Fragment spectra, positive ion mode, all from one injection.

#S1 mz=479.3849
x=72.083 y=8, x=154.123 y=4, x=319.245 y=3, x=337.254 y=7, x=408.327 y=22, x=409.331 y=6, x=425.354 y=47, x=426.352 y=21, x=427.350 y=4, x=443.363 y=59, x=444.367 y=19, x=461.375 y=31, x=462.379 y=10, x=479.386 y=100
[M+H]+ of C28H50N2O4: Putrescine-CA, CC(CCC(=O)NCCCCN)C1CCC2C3C(O)CC4CC(O)CCC4(C)C3CC(O)C12C, or an isomer much like it. Class: Steroids and steroid derivatives. (p = 0.90). RT 4.8 min.
Candidates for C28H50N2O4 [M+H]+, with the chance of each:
  Putrescine-CA, CC(CCC(=O)NCCCCN)C1CCC2C3C(O)CC4CC(O)CCC4(C)C3CC(O)C12C, p=0.49
  CC(CCC(=O)NCCCCN)C1CCC2C3C(O)C(O)C4CC(O)CCC4(C)C3CCC12C (in silico), p=0.03
  not listed, p=0.48
Peak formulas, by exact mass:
  m/z 154.123 C9H16NO+
  m/z 408.327 C28H42NO+ (H9NO3 lost)
  m/z 425.354 C28H45N2O+ (3 H2O lost)
  m/z 443.363 C28H47N2O2+ (2 H2O lost)
  m/z 461.375 C28H49N2O3+ (H2O lost)
  m/z 479.386 C28H51N2O4+ (precursor)

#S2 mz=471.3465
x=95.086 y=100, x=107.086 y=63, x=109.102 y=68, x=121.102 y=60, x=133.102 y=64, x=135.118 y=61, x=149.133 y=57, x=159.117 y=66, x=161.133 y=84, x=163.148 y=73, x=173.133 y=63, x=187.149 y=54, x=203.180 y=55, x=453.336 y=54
Likely formula C30H46O4 ([M+H]+, ion C30H47O4+). (p = 0.78). RT 5.9 min.
Peak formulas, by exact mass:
  m/z 95.086 C7H11+
  m/z 107.086 C8H11+
  m/z 109.102 C8H13+
  m/z 121.102 C9H13+
  m/z 133.102 C10H13+
  m/z 135.118 C10H15+
  m/z 149.133 C11H17+
  m/z 159.117 C12H15+
  m/z 161.133 C12H17+
  m/z 163.148 C12H19+
  m/z 173.133 C13H17+
  m/z 187.149 C14H19+
  m/z 203.180 C15H23+
  m/z 453.336 C30H45O3+ (H2O lost)

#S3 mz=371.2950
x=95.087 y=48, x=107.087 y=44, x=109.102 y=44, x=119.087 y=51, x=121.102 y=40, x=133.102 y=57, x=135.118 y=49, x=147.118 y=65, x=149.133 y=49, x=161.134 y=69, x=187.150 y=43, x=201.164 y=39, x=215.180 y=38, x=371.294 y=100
Ion formula C25H39O2+; adduct and structure open. Class: Steroids and steroid derivatives. (p = 1.00). RT 7.3 min.
Peak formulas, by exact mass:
  m/z 107.087 C8H11+
  m/z 109.102 C8H13+
  m/z 119.087 C9H11+
  m/z 121.102 C9H13+
  m/z 133.102 C10H13+
  m/z 135.118 C10H15+
  m/z 147.118 C11H15+
  m/z 149.133 C11H17+
  m/z 161.134 C12H17+
  m/z 187.150 C14H19+ (C11H20O2 lost)
  m/z 201.164 C15H21+ (C10H18O2 lost)
  m/z 215.180 C16H23+ (C9H16O2 lost)
  m/z 371.294 C25H39O2+ (precursor)

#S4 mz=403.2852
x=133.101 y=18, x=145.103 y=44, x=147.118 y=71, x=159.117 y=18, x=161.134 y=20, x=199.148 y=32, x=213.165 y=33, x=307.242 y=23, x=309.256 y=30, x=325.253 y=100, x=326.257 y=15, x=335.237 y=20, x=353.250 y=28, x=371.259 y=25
Level 3: related to the [M+H-H2O]+ ion of 3-alpha-7-beta-12-keto, CC(CCC(=O)O)C1CCC2C3C(O)CC4CC(O)CCC4(C)C3CC(=O)C12C, with +CH2 (+14.0157 Da). That gives C25H39O4+. The link is tentative. RT 7.1 min.
Peak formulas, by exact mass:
  m/z 133.101 C10H13+
  m/z 145.103 C11H13+
  m/z 147.118 C11H15+
  m/z 159.117 C12H15+
  m/z 161.134 C12H17+
  m/z 213.165 C16H21+ (C9H18O4 lost)
  m/z 307.242 C23H31+ (C2H8O4 lost)
  m/z 325.253 C23H33O+ (C2H6O3 lost)
  m/z 353.250 C24H33O2+ (CH6O2 lost)
  m/z 371.259 C24H35O3+ (CH4O lost)

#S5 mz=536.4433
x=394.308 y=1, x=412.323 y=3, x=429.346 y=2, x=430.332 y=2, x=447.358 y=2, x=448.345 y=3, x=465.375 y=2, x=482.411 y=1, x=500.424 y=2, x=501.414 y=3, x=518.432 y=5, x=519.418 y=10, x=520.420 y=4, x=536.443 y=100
Likely formula C31H57N3O4 ([M+H]+, ion C31H58N3O4+). Class: Steroids and steroid derivatives. (p = 0.94). RT 4.5 min.
Candidates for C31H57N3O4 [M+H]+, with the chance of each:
  CC(CCC(=O)NCCCNCCCCN)C1CCC2C3C(O)C(O)C4CC(O)CCC4(C)C3CCC12C (in silico), p=0.11
  Spermidine-CA, CC(CCC(=O)NCCCNCCCCN)C1CCC2C3C(O)CC4CC(O)CCC4(C)C3CC(O)C12C (in silico), p=0.03
  not listed, p=0.86
Peak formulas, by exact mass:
  m/z 394.308 C22H40N3O3+ (C9H18O lost)
  m/z 447.358 C27H47N2O3+ (C4H11NO lost)
  m/z 448.345 C27H46NO4+ (C4H12N2 lost)
  m/z 500.424 C31H54N3O2+ (2 H2O lost)
  m/z 518.432 C31H56N3O3+ (H2O lost)
  m/z 519.418 C31H55N2O4+ (NH3 lost)
  m/z 536.443 C31H58N3O4+ (precursor)

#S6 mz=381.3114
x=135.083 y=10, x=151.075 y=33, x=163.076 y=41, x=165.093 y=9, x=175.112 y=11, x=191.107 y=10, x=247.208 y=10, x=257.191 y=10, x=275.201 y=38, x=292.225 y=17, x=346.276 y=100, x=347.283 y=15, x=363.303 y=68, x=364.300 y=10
Best ion formula, uncertain: C22H41N2O3+. (p = 0.55). RT 5.5 min.
Peak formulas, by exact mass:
  m/z 151.075 C9H11O2+
  m/z 163.076 C10H11O2+
  m/z 175.112 C12H15O+
  m/z 191.107 C12H15O2+ (C10H26N2O lost)
  m/z 247.208 C17H27O+ (C5H14N2O2 lost)
  m/z 346.276 C22H36NO2+ (H2O + NH3 lost)
  m/z 347.283 C22H37NO2+•
  m/z 363.303 C22H39N2O2+ (H2O lost)

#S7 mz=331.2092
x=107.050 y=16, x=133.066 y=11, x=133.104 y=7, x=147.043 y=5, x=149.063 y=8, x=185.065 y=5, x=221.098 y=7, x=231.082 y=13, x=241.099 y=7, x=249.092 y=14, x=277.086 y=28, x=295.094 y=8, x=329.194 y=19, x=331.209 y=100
No annotation. RT 4.4 min.

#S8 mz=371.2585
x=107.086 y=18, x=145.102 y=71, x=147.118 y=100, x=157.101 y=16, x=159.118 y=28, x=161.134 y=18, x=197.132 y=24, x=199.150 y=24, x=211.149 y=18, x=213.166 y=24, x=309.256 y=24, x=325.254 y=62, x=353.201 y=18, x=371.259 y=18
Ion formula C24H35O3+; adduct and structure open. Class: Steroids and steroid derivatives. (p = 1.00). RT 6.1 min.
Peak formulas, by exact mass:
  m/z 107.086 C8H11+
  m/z 145.102 C11H13+
  m/z 147.118 C11H15+
  m/z 157.101 C12H13+
  m/z 159.118 C12H15+
  m/z 161.134 C12H17+
  m/z 199.150 C15H19+ (C9H16O3 lost)
  m/z 211.149 C16H19+ (C8H16O3 lost)
  m/z 213.166 C16H21+ (C8H14O3 lost)
  m/z 325.254 C23H33O+ (CH2O2 lost)
  m/z 371.259 C24H35O3+ (precursor)

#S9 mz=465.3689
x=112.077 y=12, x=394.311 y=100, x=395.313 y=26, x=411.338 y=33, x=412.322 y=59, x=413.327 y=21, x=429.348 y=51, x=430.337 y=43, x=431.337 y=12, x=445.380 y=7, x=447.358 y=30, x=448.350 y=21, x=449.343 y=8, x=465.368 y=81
[M+H]+ of C27H48N2O4: 1,3-diaminopropane-CA, CC(CCC(=O)NCCCN)C1CCC2C3C(O)CC4CC(O)CCC4(C)C3CC(O)C12C, or an isomer much like it. Class: Steroids and steroid derivatives. (p = 0.93). RT 4.8 min.
Candidates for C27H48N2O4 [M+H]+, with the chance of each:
  1,3-diaminopropane-CA, CC(CCC(=O)NCCCN)C1CCC2C3C(O)CC4CC(O)CCC4(C)C3CC(O)C12C, p=0.36
  CC(CCC(=O)NCCCN)C1CCC2C3C(O)C(O)C4CC(O)CCC4(C)C3CCC12C (in silico), p=0.03
  not listed, p=0.61
Peak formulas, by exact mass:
  m/z 112.077 C6H10NO+
  m/z 411.338 C27H43N2O+ (3 H2O lost)
  m/z 412.322 C27H42NO2+ (2 H2O + NH3 lost)
  m/z 429.348 C27H45N2O2+ (2 H2O lost)
  m/z 447.358 C27H47N2O3+ (H2O lost)
  m/z 465.368 C27H49N2O4+ (precursor)

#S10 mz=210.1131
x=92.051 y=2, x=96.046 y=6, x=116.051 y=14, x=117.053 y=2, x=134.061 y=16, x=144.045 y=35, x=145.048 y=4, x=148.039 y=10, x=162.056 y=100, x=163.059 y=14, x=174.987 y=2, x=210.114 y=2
Ion formula C11H16NO3+; adduct and structure open. (p = 0.99). RT 3.2 min.
Peak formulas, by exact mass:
  m/z 96.046 C5H6NO+ (C6H10O2 lost)
  m/z 116.051 C8H6N+ (C3H10O3 lost)
  m/z 134.061 C8H8NO+ (C3H8O2 lost)
  m/z 144.045 C9H6NO+ (C2H10O2 lost)
  m/z 148.039 C8H6NO2+ (C3H10O lost)
  m/z 162.056 C9H8NO2+ (C2H8O lost)
  m/z 210.114 C11H16NO3+ (precursor)

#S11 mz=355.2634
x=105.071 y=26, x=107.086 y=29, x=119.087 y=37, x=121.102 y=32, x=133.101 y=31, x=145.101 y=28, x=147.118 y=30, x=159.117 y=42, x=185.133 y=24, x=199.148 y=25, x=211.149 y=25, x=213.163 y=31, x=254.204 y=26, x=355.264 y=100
Ion formula C24H35O2+; adduct and structure open. Class: Steroids and steroid derivatives. (p = 1.00). RT 5.6 min.
Peak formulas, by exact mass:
  m/z 105.071 C8H9+
  m/z 107.086 C8H11+
  m/z 119.087 C9H11+
  m/z 121.102 C9H13+
  m/z 145.101 C11H13+
  m/z 147.118 C11H15+
  m/z 159.117 C12H15+ (C12H20O2 lost)
  m/z 185.133 C14H17+ (C10H18O2 lost)
  m/z 199.148 C15H19+ (C9H16O2 lost)
  m/z 211.149 C16H19+ (C8H16O2 lost)
  m/z 254.204 C19H26+•
  m/z 355.264 C24H35O2+ (precursor)

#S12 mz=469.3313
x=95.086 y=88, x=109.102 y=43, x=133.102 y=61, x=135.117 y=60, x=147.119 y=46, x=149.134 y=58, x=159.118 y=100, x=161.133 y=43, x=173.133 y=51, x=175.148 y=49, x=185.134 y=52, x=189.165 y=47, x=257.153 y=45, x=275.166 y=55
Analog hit: Maslinic acid | CC1(C)CCC2(C(=O)O)CCC3(C)C(=CCC4C5(C)CC(O)C(O)C(C)(C)C5CCC43C)C2C1 | [M+H-H2O]+ | delta +13.9793 | +O -H2. Ion formula C30H45O4+. The scaffold is a hypothesis. RT 6.0 min.
Peak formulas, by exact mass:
  m/z 95.086 C7H11+
  m/z 109.102 C8H13+
  m/z 133.102 C10H13+
  m/z 135.117 C10H15+
  m/z 149.134 C11H17+
  m/z 159.118 C12H15+
  m/z 161.133 C12H17+
  m/z 173.133 C13H17+
  m/z 175.148 C13H19+
  m/z 185.134 C14H17+
  m/z 189.165 C14H21+
  m/z 275.166 C17H23O3+ (C13H22O lost)

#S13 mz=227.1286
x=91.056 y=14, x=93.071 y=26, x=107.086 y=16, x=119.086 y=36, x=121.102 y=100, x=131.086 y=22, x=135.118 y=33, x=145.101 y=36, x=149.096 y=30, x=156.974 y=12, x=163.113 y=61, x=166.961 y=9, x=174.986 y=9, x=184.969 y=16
Likely formula C12H18O4 ([M+H]+, ion C12H19O4+). (p = 0.93). RT 3.6 min.
Candidates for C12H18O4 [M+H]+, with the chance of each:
  12-hydroxyjasmonic acid, O=C(O)CC1CCC(=O)C1CC=CCCO, p=0.16
  5-[4-(5-oxooxolan-2-yl)butyl]oxolan-2-one, O=C1CCC(CCCCC2CCC(=O)O2)O1, p=0.10
  3-(2-oxo-1-oxaspiro[4.5]decan-4-yl)propanoic acid, O=C(O)CCC1CC(=O)OC12CCCCC2, p=0.03
  not listed, p=0.71
Peak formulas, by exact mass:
  m/z 93.071 C7H9+ (C5H10O4 lost)
  m/z 107.086 C8H11+ (C4H8O4 lost)
  m/z 119.086 C9H11+ (C3H8O4 lost)
  m/z 121.102 C9H13+ (C3H6O4 lost)
  m/z 131.086 C10H11+ (C2H8O4 lost)
  m/z 135.118 C10H15+ (C2H4O4 lost)
  m/z 145.101 C11H13+ (CH6O4 lost)
  m/z 149.096 C10H13O+ (C2H6O3 lost)
  m/z 163.113 C11H15O+ (CH2O2 + H2O lost)

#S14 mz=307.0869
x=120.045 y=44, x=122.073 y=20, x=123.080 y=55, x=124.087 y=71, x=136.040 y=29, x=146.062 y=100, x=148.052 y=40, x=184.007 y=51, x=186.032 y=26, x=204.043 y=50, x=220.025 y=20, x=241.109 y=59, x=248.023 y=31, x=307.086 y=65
Likely formula C13H14N4O3S ([M+H]+, ion C13H15N4O3S+). Class: Benzene and substituted derivatives. (p = 0.98). RT 3.5 min.
Candidates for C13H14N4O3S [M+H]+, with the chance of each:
  Cc1cc(C)nc(NS(=O)(=O)c2ccc(NC=O)cc2)n1, p=0.46
  formylsulfamethin, Cc1cc(NS(=O)(=O)c2ccc(NC=O)cc2)nc(C)n1, p=0.11
  C=Nc1ccc(S(=O)(=O)Nc2nc(C)cc(C)n2)cc1O (in silico), p=0.03
  not listed, p=0.40
Peak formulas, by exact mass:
  m/z 120.045 C7H6NO+ (C6H9N3O2S lost)
  m/z 122.073 C8H10O+•
  m/z 123.080 C6H9N3+•
  m/z 124.087 C6H10N3+ (C7H5NO3S lost)
  m/z 136.040 C7H6NO2+ (C6H9N3OS lost)
  m/z 146.062 C9H8NO+ (C4H7N3O2S lost)
  m/z 148.052 C7H6N3O+ (C6H9NO2S lost)
  m/z 184.007 C7H6NO3S+ (C6H9N3 lost)
  m/z 186.032 C11H6O3+•
  m/z 241.109 C13H13N4O+ (H2O2S lost)
  m/z 307.086 C13H15N4O3S+ (precursor)

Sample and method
Organism or sample type: Mus musculus
MS platform: maXis
Preparation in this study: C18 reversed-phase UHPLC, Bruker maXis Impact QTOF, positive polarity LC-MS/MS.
Study design: Untargeted LC-MS/MS metabolomics of mouse samples from a study of type I and type II natural killer T cells in non-alcoholic steatohepatitis.
Method: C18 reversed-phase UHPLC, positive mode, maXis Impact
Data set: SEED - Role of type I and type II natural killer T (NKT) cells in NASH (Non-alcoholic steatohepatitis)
